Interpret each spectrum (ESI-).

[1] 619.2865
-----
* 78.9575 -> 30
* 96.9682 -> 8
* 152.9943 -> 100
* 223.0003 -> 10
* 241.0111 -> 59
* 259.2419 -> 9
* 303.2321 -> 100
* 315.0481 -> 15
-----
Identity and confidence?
Fragments are those of a lysophosphatidylinositol. Mass fits LPI 20:4, C29H49O12P, as [M-H]-. Double-bond position and branching are not determined. Eluted at 1.8 min. Collision energy 35.
Peak formulas, by exact mass: 223.0003: C6H8O7P-; 241.0111: C6H10O8P-; 259.2419: C19H31-; 303.2321: C20H31O2-; 315.0481: C9H16O10P-

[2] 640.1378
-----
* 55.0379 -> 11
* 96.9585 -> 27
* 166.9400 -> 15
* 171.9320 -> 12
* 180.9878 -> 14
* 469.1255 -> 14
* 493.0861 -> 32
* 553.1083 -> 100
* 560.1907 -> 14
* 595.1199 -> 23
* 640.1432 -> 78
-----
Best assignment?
Level 4: C23H28FN9O8S2 | [M-H]-. Eluted at 10.0 min. Collision energy 35.
Peak formulas, by exact mass: 96.9585: CH2FS2-; 166.9400: C2FN2O2S2-; 595.1199: C22H24FN8O7S2- loss of CH3NO; 640.1432: precursor

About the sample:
Source: Mus musculus
Instrument: Thermo Q Exactive Orbitrap
Study design: Atlas of fetal mouse metabolism during mid-to-late gestation in normal and diabetic (Akita) pregnancy using 13C-glucose infusion. Fetal tissues were harvested at several embryonic days and infusion time points. This dataset covers placenta samples from wild type and Akita dams.
Method: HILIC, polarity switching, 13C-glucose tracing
Genotype: wild type
Material: placenta
This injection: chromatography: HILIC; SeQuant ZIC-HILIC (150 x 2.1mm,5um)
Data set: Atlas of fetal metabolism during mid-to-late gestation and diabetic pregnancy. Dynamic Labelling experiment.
